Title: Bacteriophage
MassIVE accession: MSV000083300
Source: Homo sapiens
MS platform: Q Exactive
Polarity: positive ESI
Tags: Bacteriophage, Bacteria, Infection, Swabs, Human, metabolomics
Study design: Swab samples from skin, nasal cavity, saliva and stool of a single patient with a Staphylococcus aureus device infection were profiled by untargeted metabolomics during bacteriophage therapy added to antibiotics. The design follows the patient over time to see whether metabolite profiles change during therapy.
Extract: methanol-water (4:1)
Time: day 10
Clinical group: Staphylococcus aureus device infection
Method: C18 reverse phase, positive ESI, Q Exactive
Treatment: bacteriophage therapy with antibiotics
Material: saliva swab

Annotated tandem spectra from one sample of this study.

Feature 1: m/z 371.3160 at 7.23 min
abundant: m/z 147.065 [C6H11O4+] 129.055 [C6H9O3+] 101.060 [C5H9O2+] 111.044 [C6H7O2+] 71.086 [C5H11+]
less abundant: m/z 57.070 [C4H9+] 83.049 [C5H7O+] 55.055 [C4H7+]
Best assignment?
[M+H]+ of Di(2-ethylhexyl) adipate (C22H42O4); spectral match. CCCCC(CC)COC(=O)CCCCC(=O)OCC(CC)CCCC

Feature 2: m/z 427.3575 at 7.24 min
abundant: m/z 427.358 [precursor]
less abundant: m/z 95.086 [C7H11+] 109.102 [C8H13+] 107.086 [C8H11+] 81.070 [C6H9+] 69.071 [C5H9+] 409.347 [C29H45O+ (loss of H2O)] 191.107 [C12H15O2+] 71.086 [C5H11+] 137.132 [C10H17+] 159.117 [C12H15+] 135.117 [C10H15+] 121.101 [C9H13+] 287.201 [C19H27O2+ (loss of C10H20)] 97.065 [C6H9O+] 381.352 [C28H45+ (loss of CH2O2)] 123.117 [C9H15+] 97.102 [C7H13+]
What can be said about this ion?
The ion is C29H47O2+. Estimated probability 1.00.

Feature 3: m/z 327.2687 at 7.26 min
abundant: m/z 327.269 [precursor] 121.101 [C9H13+] 109.101 [C8H13+] 107.086 [C8H11+] 95.086 [C7H11+] 133.101 [C10H13+ (loss of C13H22O)] 205.159 [C14H21O+ (loss of C9H14)] 175.148 [C13H19+ (loss of C10H16O)] 123.117 [C9H15+] 93.070 [C7H9+] 119.086 [C9H11+] 241.196 [C18H25+ (loss of C5H10O)] 81.070 [C6H9+]
less abundant: m/z 135.117 [C10H15+ (loss of C13H20O)] 189.164 [C14H21+ (loss of C9H14O)] 147.117 [C11H15+ (loss of C12H20O)] 201.164 [C15H21+ (loss of C8H14O)] 159.117 [C12H15+ (loss of C11H20O)]
Best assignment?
The ion is C23H35O+. Estimated probability 0.99.

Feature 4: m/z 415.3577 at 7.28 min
abundant: m/z 415.358 [precursor]
less abundant: m/z 81.070 [C6H9+] 95.086 [C7H11+] 397.348 [C28H45O+ (loss of H2O)] 175.112 [C12H15O+] 379.337 [C28H43+ (loss of 2 H2O)] 109.101 [C8H13+] 107.086 [C8H11+] 159.117 [C12H15+]
low abundance: m/z 97.101 [C7H13+] 157.102 [C12H13+] 57.070 [C4H9+] 83.086 [C6H11+] 69.070 [C5H9+] 71.086 [C5H11+] 135.117 [C10H15+] 145.101 [C11H13+] 123.117 [C9H15+]
Which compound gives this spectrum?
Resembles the [M+H-H2O]+ spectrum of cholestan-6-oxo-3,5-diol (LMST01010126) (CC(C)CCCC(C)C1CCC2C3CC(=O)C4(O)CC(O)CCC4(C)C3CCC12C, m/z 401.3414); the precursor differs by +CH2. Ion formula C28H47O2+. Likely change: one more CH2 (methylated form or homolog). The formula is firmer than the structure.

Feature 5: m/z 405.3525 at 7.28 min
abundant: m/z 405.354 [precursor] 95.086 [C7H11+] 109.102 [C8H13+]
less abundant: m/z 201.165 [C15H21+] 123.117 [C9H15+] 173.133 [C13H17+] 107.086 [C8H11+] 281.228 [C21H29+ (loss of C9H16)] 159.117 [C12H15+] 145.101 [C11H13+] 133.101 [C10H13+] 121.101 [C9H13+] 69.070 [C5H9+] 119.086 [C9H11+] 175.149 [C13H19+] 309.259 [C23H33+ (loss of C7H12)] 81.070 [C6H9+] 135.117 [C10H15+]
What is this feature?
The ion is C30H45+. Estimated probability 0.97.

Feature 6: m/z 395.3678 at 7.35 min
abundant: m/z 395.368 [precursor] 145.101 [C11H13+] 159.117 [C12H15+] 81.070 [C6H9+] 133.101 [C10H13+] 147.117 [C11H15+] 95.086 [C7H11+]
less abundant: m/z 109.101 [C8H13+] 173.133 [C13H17+] 69.070 [C5H9+] 71.086 [C5H11+] 107.086 [C8H11+] 105.070 [C8H9+] 57.070 [C4H9+] 97.101 [C7H13+] 161.133 [C12H17+] 85.101 [C6H13+] 83.086 [C6H11+]
What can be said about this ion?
The ion is C29H47+. Estimated probability 0.99.

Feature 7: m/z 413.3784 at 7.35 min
abundant: m/z 395.368 [C29H47+ (loss of H2O)] 413.379 [precursor] 159.117 [C12H15+] 161.133 [C12H17+] 95.086 [C7H11+] 147.117 [C11H15+] 173.133 [C13H17+] 81.070 [C6H9+] 109.101 [C8H13+] 255.211 [C19H27+ (loss of C10H22O)] 177.128 [C12H17O+] 199.148 [C15H19+] 145.101 [C11H13+] 213.164 [C16H21+] 133.101 [C10H13+]
less abundant: m/z 69.070 [C5H9+] 135.117 [C10H15+] 71.086 [C5H11+]
Best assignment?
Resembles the [M+H-H2O]+ spectrum of 7alpha-Hydroxycholesterol (CC(C)CCCC(C)C1CCC2C3C(O)C=C4CC(O)CCC4(C)C3CCC12C, m/z 385.3465); the precursor differs by +C2H4. Ion formula C29H49O+.

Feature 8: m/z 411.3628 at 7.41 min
abundant: m/z 411.363 [precursor] 393.353 [C29H45+ (loss of H2O)] 157.101 [C12H13+] 95.086 [C7H11+] 81.070 [C6H9+]
less abundant: m/z 69.070 [C5H9+] 147.117 [C11H15+] 159.118 [C12H15+] 109.101 [C8H13+] 197.133 [C15H17+] 97.101 [C7H13+] 133.102 [C10H13+] 175.112 [C12H15O+] 225.165 [C17H21+ (loss of C12H26O)] 211.150 191.178 135.117 [C10H15+] 121.101 [C9H13+]
Best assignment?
The ion is C29H47O+. Class: Steroids and steroid derivatives. Estimated probability 1.00.

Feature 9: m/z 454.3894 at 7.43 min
abundant: m/z 436.379 [C27H50NO3+ (loss of H2O)]
less abundant: m/z 196.134 [C11H18NO2+] 406.368 [C26H48NO2+ (loss of CH4O2)] 155.107 [C9H15O2+] 454.392 [precursor] 95.086 [C7H11+] 154.123 [C9H16NO+] 180.138 [C11H18NO+] 418.368 [C27H48NO2+ (loss of 2 H2O)]
low abundance: m/z 413.266 264.269 [C18H34N+ (loss of C9H18O4)] 119.085 206.201 57.070 77.017 64.978 67.055
Identity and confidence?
The ion is C27H52NO4+. Estimated probability 1.00.

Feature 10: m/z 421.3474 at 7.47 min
abundant: m/z 217.159 [C15H21O+] 173.133 [C13H17+] 421.347 [precursor]
less abundant: m/z 175.148 [C13H19+] 121.101 [C9H13+] 95.086 [C7H11+] 109.101 [C8H13+] 191.180 [C14H23+] 159.118 [C12H15+] 199.148 [C15H19+] 107.086 [C8H11+] 119.086 [C9H11+] 135.117 [C10H15+]
low abundance: m/z 133.101 [C10H13+] 217.195 231.174 161.097 161.133
Identity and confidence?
The ion is C30H45O+. Estimated probability 0.98.

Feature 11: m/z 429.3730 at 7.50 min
abundant: m/z 429.374 [precursor] 411.362 [C29H47O+ (loss of H2O)] 95.086 [C7H11+] 81.070 [C6H9+]
less abundant: m/z 393.352 [C29H45+ (loss of 2 H2O)] 107.086 [C8H11+] 109.101 [C8H13+] 159.117 [C12H15+] 71.086 [C5H11+] 135.117 [C10H15+] 123.117 [C9H15+] 157.102 [C12H13+] 69.070 [C5H9+] 121.101 [C9H13+] 97.101 [C7H13+] 57.070 [C4H9+] 171.117 [C13H15+] 83.086 [C6H11+]
Best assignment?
C29H49O2+; most likely C29H48O2 as [M+H]+. No structure assigned. Estimated probability 0.71.
Candidates for C29H48O2 [M+H]+, with the chance of each: 6alpha-hydroxystigmast-4-en-3-one, CCC(CCC(C)C1CCC2C3CC(O)C4=CC(=O)CCC4(C)C3CCC12C)C(C)C: 6%; CCC(CCC(C)C1CCC2C3C(=O)C=C4CC(O)CCC4(C)C3CCC12C)C(C)C: 6%; not listed: 88%

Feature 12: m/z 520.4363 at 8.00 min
abundant: m/z 177.055 [C10H9O3+]
less abundant: m/z 149.060 [C9H9O2+] 57.070 [C4H9+] 233.118 [C14H17O3+] 195.066 [C10H11O4+] 71.086 [C5H11+]
low abundance: m/z 213.077 85.101 [C6H13+] 135.044 205.123 489.691 107.049 388.210 351.240 452.296
Best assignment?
C32H58NO4+; most likely C32H54O4 as [M+NH4]+. No structure assigned. Estimated probability 0.97.

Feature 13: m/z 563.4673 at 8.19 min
abundant: m/z 209.118 [C12H17O3+] 237.113 [C13H17O4+]
less abundant: m/z 293.175 [C17H25O4+] 153.055 [C8H9O3+] 181.050 [C9H9O4+] 191.107 [C12H15O2+] 111.044 [C6H7O2+] 57.070 [C4H9+]
low abundance: m/z 219.102 265.180 181.122 507.407 71.086 85.101
Best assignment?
The ion is C35H63O5+. Estimated probability 0.98.

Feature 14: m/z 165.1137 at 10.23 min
abundant: m/z 165.114 [precursor] 148.087 [C8H10N3+ (loss of NH3)] 83.061 [C4H7N2+ (loss of C4H6N2)] 107.060 [C6H7N2+ (loss of C2H6N2)] 124.087 [C6H10N3+ (loss of C2H3N)]
less abundant: m/z 115.964
low abundance: m/z 59.061 [C2H7N2+ (loss of C6H6N2)] 66.034 [C4H4N+ (loss of C4H9N3)] 116.972 123.092 [C7H11N2+ (loss of CH2N2)] 133.975 125.082 125.071
Identity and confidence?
The ion is C8H13N4+. Estimated probability 1.00.
